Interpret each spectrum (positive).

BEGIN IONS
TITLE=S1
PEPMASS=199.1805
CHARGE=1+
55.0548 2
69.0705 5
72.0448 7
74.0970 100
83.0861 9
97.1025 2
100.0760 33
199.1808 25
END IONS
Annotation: Ion C11H23N2O+, likely [M+H]+ of C11H22N2O; structure open. Class: Organic carbonic acids and derivatives. RT = 0.2 min.
Peak assignments: 69.0705 C5H9+ | 72.0448 C3H6NO+ | 74.0970 C4H12N+ | 83.0861 C6H11+ | 100.0760 C5H10NO+ (loss of C6H13N) | 199.1808 C11H23N2O+ (precursor)
Chance of each structure for C11H22N2O [M+H]+: 0.20 3-cyclohexyl-1,1-diethylurea, CCN(CC)C(=O)NC1CCCCC1 | 0.80 not listed

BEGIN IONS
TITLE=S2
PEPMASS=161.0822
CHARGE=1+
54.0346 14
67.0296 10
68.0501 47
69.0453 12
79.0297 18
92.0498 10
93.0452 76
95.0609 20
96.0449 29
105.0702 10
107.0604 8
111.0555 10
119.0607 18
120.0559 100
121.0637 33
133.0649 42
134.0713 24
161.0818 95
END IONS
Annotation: The ion is C8H9N4+. RT = 0.3 min.
Peak assignments: 54.0346 C3H4N+ | 67.0296 C3H3N2+ (loss of C5H6N2) | 68.0501 C4H6N+ (loss of C4H3N3) | 69.0453 C3H5N2+ (loss of C5H4N2) | 79.0297 C4H3N2+ (loss of C4H6N2) | 92.0498 C6H6N+ (loss of C2H3N3) | 93.0452 C5H5N2+ (loss of C3H4N2) | 95.0609 C5H7N2+ (loss of C3H2N2) | 107.0604 C6H7N2+ (loss of C2H2N2) | 119.0607 C7H7N2+ (loss of CH2N2) | 120.0559 C6H6N3+ (loss of C2H3N) | 121.0637 C6H7N3+• | 134.0713 C7H8N3+ (loss of HCN) | 161.0818 C8H9N4+ (precursor)

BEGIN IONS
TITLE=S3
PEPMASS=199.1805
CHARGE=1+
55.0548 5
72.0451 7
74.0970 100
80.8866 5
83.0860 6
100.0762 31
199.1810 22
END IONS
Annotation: Ion C11H23N2O+, likely [M+H]+ of C11H22N2O; structure open. Class: Organic carbonic acids and derivatives. RT = 0.3 min.
Peak assignments: 55.0548 C4H7+ | 72.0451 C3H6NO+ | 74.0970 C4H12N+ | 83.0860 C6H11+ | 100.0762 C5H10NO+ (loss of C6H13N) | 199.1810 C11H23N2O+ (precursor)
Chance of each structure for C11H22N2O [M+H]+: 0.20 3-cyclohexyl-1,1-diethylurea, CCN(CC)C(=O)NC1CCCCC1 | 0.80 not listed

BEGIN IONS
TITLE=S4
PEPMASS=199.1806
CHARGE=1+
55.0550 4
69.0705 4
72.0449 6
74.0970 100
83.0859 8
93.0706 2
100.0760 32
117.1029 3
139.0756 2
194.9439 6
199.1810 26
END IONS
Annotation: Ion C11H23N2O+, likely [M+H]+ of C11H22N2O; structure open. Class: Organic carbonic acids and derivatives. RT = 0.5 min.
Peak assignments: 72.0449 C3H6NO+ | 74.0970 C4H12N+ | 83.0859 C6H11+ | 100.0760 C5H10NO+ (loss of C6H13N) | 199.1810 C11H23N2O+ (precursor)
Chance of each structure for C11H22N2O [M+H]+: 0.20 3-cyclohexyl-1,1-diethylurea, CCN(CC)C(=O)NC1CCCCC1 | 0.80 not listed

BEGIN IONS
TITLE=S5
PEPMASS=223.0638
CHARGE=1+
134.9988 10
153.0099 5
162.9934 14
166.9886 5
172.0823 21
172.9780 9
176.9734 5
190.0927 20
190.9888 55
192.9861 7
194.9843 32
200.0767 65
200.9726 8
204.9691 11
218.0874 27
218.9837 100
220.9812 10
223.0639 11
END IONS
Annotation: No confident match or formula. RT = 0.5 min

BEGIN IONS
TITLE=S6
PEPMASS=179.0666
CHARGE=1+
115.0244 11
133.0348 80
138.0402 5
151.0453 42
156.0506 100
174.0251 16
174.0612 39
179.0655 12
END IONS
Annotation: No confident match or formula. RT = 0.5 min

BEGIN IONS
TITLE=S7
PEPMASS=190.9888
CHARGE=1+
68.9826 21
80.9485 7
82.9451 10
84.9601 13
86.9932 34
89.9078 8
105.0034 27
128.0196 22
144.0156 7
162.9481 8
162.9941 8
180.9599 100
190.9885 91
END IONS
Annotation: No confident match or formula. RT = 0.6 min

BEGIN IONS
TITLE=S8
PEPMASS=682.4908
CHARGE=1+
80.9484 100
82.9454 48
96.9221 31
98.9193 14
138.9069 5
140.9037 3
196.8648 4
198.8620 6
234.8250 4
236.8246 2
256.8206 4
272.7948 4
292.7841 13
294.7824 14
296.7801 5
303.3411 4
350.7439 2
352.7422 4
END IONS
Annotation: No annotation. RT = 0.7 min

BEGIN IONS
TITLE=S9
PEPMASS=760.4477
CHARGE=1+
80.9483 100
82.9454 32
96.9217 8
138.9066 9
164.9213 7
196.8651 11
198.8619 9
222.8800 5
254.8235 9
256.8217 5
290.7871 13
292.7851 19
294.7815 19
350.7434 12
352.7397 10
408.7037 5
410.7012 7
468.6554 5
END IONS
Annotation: Unassigned. RT = 0.7 min

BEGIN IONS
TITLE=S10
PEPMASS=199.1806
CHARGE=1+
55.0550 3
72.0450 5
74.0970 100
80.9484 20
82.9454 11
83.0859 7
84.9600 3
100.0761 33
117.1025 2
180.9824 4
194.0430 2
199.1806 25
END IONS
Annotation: Ion C11H23N2O+, likely [M+H]+ of C11H22N2O; structure open. Class: Organic carbonic acids and derivatives. RT = 0.8 min.
Peak assignments: 72.0450 C3H6NO+ | 74.0970 C4H12N+ | 83.0859 C6H11+ | 100.0761 C5H10NO+ (loss of C6H13N) | 199.1806 C11H23N2O+ (precursor)
Chance of each structure for C11H22N2O [M+H]+: 0.20 3-cyclohexyl-1,1-diethylurea, CCN(CC)C(=O)NC1CCCCC1 | 0.80 not listed

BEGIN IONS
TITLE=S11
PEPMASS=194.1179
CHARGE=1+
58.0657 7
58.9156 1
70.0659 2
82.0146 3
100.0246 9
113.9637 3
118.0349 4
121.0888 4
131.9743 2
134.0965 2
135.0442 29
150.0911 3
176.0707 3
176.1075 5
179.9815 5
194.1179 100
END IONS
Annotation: The ion is C11H16NO2+. RT = 0.8 min.
Peak assignments: 58.0657 C3H8N+ | 70.0659 C4H8N+ | 121.0888 C8H11N+• | 134.0965 C9H12N+ (loss of C2H4O2) | 135.0442 C8H7O2+ (loss of C3H9N) | 150.0911 C9H12NO+ (loss of C2H4O) | 176.1075 C11H14NO+ (loss of H2O) | 194.1179 C11H16NO2+ (precursor)

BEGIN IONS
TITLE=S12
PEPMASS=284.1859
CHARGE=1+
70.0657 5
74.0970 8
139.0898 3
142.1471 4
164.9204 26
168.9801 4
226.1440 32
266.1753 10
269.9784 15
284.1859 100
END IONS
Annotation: The ion is C15H26NO4+. RT = 1.0 min.
Peak assignments: 70.0657 C4H8N+ | 74.0970 C4H12N+ | 226.1440 C12H20NO3+ (loss of C3H6O) | 266.1753 C15H24NO3+ (loss of H2O) | 284.1859 C15H26NO4+ (precursor)

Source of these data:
Source given for the study: environmental samples
Acquired on: Q Exactive HF
Preparation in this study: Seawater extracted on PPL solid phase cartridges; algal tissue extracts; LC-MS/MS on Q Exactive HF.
This injection: material: seawater dissolved organic matter; extract: PPL solid phase extraction; water position: Mid_water; setting: kelp forest site 2
Dataset: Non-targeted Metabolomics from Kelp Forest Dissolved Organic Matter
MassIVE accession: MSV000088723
